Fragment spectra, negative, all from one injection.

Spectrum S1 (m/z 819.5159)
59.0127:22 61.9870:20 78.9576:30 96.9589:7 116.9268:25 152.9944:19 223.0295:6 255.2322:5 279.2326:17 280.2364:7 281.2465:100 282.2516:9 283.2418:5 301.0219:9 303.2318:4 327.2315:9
[M-H]- of PG 18:1_22:6, C46H77O10P (rule-based lipid annotation).
Peak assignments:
  59.0127 C2H3O2-
  78.9576 O3P-
  255.2322 C16H31O2-
  281.2465 C18H33O2-
  283.2418 C21H31-
  303.2318 C20H31O2-
  327.2315 C22H31O2-

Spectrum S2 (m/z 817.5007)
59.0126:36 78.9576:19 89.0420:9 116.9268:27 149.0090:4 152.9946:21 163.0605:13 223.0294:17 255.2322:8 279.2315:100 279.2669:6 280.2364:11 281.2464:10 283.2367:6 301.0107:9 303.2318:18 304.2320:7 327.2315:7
Best ion formula, uncertain: C46H74O10P-.
Peak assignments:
  59.0126 C2H3O2-
  78.9576 O3P-
  149.0090 C4H5O6-
  163.0605 C6H11O5-
  255.2322 C16H31O2-
  279.2315 C18H31O2-
  279.2669 C19H35O-
  281.2464 C18H33O2-
  303.2318 C20H31O2-
  327.2315 C22H31O2-

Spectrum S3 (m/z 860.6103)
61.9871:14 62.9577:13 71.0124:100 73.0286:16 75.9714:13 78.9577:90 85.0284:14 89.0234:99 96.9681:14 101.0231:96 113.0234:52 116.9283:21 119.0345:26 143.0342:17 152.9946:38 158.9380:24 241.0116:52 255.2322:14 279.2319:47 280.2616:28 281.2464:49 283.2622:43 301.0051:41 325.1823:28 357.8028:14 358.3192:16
The ion is C46H86NO13-. Likely class: Sphingolipids. Confidence 0.96.
Peak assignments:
  71.0124 C3H3O2-
  73.0286 C3H5O2-
  85.0284 C4H5O2-
  89.0234 C3H5O3-
  101.0231 C4H5O3-
  113.0234 C5H5O3-
  119.0345 C4H7O4-
  143.0342 C6H7O4-
  255.2322 C16H31O2-
  279.2319 C18H31O2-
  280.2616 C18H34NO-
  281.2464 C18H33O2-
  283.2622 C18H35O2-
  301.0051 C10H7NO10-•
  325.1823 C24H23N-•

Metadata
Species named by the depositors: Rattus norvegicus
Acquired on: Thermo Q Exactive HF-X Orbitrap
Preparation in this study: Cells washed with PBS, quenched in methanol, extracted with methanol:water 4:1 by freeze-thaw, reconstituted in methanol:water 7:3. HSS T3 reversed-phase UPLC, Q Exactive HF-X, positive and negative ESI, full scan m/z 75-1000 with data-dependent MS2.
Method: negative ion mode, reversed phase HSS T3
Run details: chromatography: Reversed phase; ACQUITY UPLC HSS T3 (100 x 2.1mm,1.8um); material: Rat H9C2 cell line
Title: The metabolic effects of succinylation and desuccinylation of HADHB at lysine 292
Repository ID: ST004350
